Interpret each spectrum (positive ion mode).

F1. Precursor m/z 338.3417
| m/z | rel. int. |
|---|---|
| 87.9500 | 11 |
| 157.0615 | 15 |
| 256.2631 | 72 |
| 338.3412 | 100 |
Composition C22H44NO+; not identified further. Eluted at 320 s. Energy setting: 30.
Peaks:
- m/z 338.3412 C22H44NO+ (precursor)
- m/z 256.2631 C16H34NO+ (C6H10 lost)
Candidates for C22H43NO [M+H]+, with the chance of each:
- N-cyclohexylhexadecanamide, CCCCCCCCCCCCCCCC(=O)NC1CCCCC1 0.10
- other 0.90

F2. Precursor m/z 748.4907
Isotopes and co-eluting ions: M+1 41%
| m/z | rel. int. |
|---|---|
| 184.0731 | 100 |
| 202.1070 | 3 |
[M+H]+ of PC 34:7, C42H70NO8P (rule-based lipid annotation). Sum composition; the individual chains are not resolved. Eluted at 315 s. Energy setting: 30.
Peaks:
- m/z 184.0731 C5H15NO4P+

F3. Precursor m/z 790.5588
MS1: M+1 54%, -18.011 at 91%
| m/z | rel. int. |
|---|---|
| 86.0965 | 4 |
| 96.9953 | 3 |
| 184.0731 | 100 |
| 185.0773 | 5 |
C42H81NO10P+; most likely C42H80NO10P as [M+H]+. No structure assigned. Likely class: Glycerophospholipids. Eluted at 357 s. Energy setting: 30.
Peaks:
- m/z 184.0731 C5H15NO4P+

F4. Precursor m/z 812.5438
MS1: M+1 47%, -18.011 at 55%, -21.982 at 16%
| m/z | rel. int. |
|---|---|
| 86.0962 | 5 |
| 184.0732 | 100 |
Composition C44H79NO10P+; not identified further. Likely class: Glycerophospholipids. Eluted at 327 s. Energy setting: 30.
Peaks:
- m/z 184.0732 C5H15NO4P+
- m/z 86.0962 C5H12N+

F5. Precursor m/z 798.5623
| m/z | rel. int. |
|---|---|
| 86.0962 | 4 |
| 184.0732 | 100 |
[M+H]+ of PC 36:4;O, C44H80NO9P. Eluted at 340 s. Energy setting: 30.
Peaks:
- m/z 184.0732 C5H15NO4P+

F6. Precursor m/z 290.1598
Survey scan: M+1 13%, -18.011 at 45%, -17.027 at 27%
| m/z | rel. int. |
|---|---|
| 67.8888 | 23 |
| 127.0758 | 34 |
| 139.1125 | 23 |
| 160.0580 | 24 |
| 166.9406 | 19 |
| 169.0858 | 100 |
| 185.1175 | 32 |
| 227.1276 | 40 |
C13H24NO6+; most likely C13H20O6 as [M+NH4]+. No structure assigned. Eluted at 319 s. Energy setting: 30.
Peaks:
- m/z 227.1276 C12H19O4+ (CH5NO2 lost)
- m/z 185.1175 C10H17O3+ (C3H7NO3 lost)
- m/z 169.0858 C9H13O3+ (C4H11NO3 lost)
- m/z 127.0758 C7H11O2+ (C6H13NO4 lost)

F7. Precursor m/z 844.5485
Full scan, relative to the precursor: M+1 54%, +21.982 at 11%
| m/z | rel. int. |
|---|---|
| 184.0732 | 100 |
Unknown. Eluted at 310 s. Energy setting: 30.

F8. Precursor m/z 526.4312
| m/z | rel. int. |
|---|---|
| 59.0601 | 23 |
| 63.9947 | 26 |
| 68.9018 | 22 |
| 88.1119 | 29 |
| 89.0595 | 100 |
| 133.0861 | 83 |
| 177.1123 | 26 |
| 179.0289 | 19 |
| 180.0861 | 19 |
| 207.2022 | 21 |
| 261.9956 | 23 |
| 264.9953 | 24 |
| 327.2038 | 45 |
Composition C27H60NO8+; not identified further. Eluted at 337 s. Energy setting: 30.
Peaks:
- m/z 180.0861 C6H14NO5+
- m/z 63.9947 C4O+•

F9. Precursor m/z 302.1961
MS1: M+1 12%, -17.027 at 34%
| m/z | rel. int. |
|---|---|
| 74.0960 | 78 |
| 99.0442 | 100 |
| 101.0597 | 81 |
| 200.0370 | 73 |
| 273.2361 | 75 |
Composition C15H28NO5+; not identified further. Eluted at 341 s. Energy setting: 30.
Peaks:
- m/z 101.0597 C5H9O2+
- m/z 99.0442 C5H7O2+
- m/z 74.0960 C4H12N+

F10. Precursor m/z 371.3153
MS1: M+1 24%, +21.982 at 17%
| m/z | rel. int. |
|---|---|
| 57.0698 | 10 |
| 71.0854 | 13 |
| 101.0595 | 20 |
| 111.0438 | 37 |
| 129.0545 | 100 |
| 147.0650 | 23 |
C22H42O4, seen as [M+H]+. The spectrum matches Di(2-ethylhexyl) adipate, CCCCC(CC)COC(=O)CCCCC(=O)OCC(CC)CCCC (MSI level 2). (Fatty Acyls). Eluted at 337 s. Energy setting: 30.
Peaks:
- m/z 147.0650 C6H11O4+
- m/z 129.0545 C6H9O3+
- m/z 111.0438 C6H7O2+
- m/z 101.0595 C5H9O2+
- m/z 71.0854 C5H11+
- m/z 57.0698 C4H9+

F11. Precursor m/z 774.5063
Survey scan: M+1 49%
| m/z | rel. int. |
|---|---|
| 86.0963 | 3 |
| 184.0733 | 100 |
C44H73NO8P+; most likely C44H72NO8P as [M+H]+. No structure assigned. Likely class: Glycerophospholipids. Eluted at 337 s. Energy setting: 30.
Peaks:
- m/z 184.0733 C5H15NO4P+

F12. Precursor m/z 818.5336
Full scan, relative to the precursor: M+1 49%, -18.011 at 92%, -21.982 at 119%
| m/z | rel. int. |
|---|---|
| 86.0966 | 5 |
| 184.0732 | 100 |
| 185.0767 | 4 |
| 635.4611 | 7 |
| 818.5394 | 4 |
[M+H]+ of PC 38:8;O, C46H76NO9P. Eluted at 349 s. Energy setting: 30.
Peaks:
- m/z 818.5394 C46H77NO9P+ (precursor)
- m/z 184.0732 C5H15NO4P+
- m/z 86.0966 C5H12N+

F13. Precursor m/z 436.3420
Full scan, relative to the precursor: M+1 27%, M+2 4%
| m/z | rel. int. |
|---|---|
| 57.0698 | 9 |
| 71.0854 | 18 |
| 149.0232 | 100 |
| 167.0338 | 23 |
C26H46NO4+; most likely C26H42O4 as [M+NH4]+. No structure assigned. Likely class: Benzene and substituted derivatives. Eluted at 317 s. Energy setting: 30.
Peaks:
- m/z 167.0338 C8H7O4+
- m/z 149.0232 C8H5O3+
- m/z 71.0854 C5H11+
- m/z 57.0698 C4H9+

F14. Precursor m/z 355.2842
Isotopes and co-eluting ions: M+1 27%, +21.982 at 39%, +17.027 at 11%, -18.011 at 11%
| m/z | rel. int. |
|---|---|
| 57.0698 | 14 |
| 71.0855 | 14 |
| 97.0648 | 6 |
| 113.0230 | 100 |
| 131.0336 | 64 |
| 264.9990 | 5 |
C21H39O4+; most likely C21H38O4 as [M+H]+. No structure assigned. Likely class: Fatty Acyls. Eluted at 311 s. Energy setting: 30.
Peaks:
- m/z 131.0336 C5H7O4+
- m/z 113.0230 C5H5O3+
- m/z 97.0648 C6H9O+
- m/z 71.0855 C5H11+
- m/z 57.0698 C4H9+

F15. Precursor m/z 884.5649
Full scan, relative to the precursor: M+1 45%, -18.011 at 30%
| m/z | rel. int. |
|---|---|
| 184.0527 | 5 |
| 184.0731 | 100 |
Unassigned. Eluted at 324 s. Energy setting: 30.

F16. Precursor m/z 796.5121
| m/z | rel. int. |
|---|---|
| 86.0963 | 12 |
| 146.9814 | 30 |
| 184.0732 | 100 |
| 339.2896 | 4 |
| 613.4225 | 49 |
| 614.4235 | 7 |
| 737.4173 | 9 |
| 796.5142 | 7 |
C43H75NO10P+; most likely C43H74NO10P as [M+H]+. No structure assigned. Likely class: Glycerophospholipids. Eluted at 342 s. Energy setting: 30.
Peaks:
- m/z 796.5142 C43H75NO10P+ (precursor)
- m/z 184.0732 C5H15NO4P+
- m/z 86.0963 C5H12N+

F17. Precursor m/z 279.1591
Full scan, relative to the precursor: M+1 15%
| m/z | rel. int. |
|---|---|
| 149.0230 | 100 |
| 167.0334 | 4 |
Composition C16H23O4+; not identified further. Likely class: Benzene and substituted derivatives. Eluted at 327 s. Energy setting: 30.
Peaks:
- m/z 149.0230 C8H5O3+ (C8H18O lost)

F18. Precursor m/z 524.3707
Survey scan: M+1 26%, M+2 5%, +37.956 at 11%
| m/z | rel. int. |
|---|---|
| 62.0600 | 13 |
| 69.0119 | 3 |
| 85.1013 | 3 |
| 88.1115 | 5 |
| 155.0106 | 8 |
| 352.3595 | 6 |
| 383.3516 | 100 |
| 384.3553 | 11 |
[M+H]+ of LPE 21:0, C26H54NO7P (rule-based lipid annotation). Eluted at 344 s. Energy setting: 30.
Peaks:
- m/z 383.3516 C24H47O3+ (C2H8NO4P lost)
- m/z 155.0106 C3H8O5P+
- m/z 88.1115 C5H14N+
- m/z 62.0600 C2H8NO+

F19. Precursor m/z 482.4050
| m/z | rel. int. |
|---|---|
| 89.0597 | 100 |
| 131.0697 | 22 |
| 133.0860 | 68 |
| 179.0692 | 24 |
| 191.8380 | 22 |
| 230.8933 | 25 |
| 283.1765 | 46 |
C25H56NO7+; most likely C25H52O7 as [M+NH4]+. No structure assigned. Likely class: Organooxygen compounds. Eluted at 344 s. Energy setting: 30.
Peaks:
- m/z 131.0697 C6H11O3+
Candidates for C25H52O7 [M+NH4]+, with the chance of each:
- CCCCCCCCCCCCCOCCOCCOCCOCCOCCOCCO 0.30
- CCCCCCCCCCCC(C)OCCOCCOCCOCCOCCOCCO (in silico) 0.04
- CC(C)CCCCCCCCCCOCCOCCOCCOCCOCCOCCO 0.03
- other 0.63

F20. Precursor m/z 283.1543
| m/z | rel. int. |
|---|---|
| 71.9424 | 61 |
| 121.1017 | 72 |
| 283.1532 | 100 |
Composition C15H23O5+; not identified further. Possibly formed in the source. Eluted at 343 s. Energy setting: 30.
Peaks:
- m/z 283.1532 C15H23O5+ (precursor)
- m/z 121.1017 C9H13+ (C6H10O5 lost)

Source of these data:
Organism: Caenorhabditis elegans
Acquired on: Thermo Orbitrap ID-X Tribrid
Run details: genotype: wild type; medium: NGM plates with OP50, 51 mM NaCl; time: day 1 adult; material: whole worms (day 1 adults); method: positive mode lipidomics, C18; chromatography: Reversed phase; Thermo Accucore Vanquish C18+ UHPLC (100 x 2.1mm, 1.5um)
Title: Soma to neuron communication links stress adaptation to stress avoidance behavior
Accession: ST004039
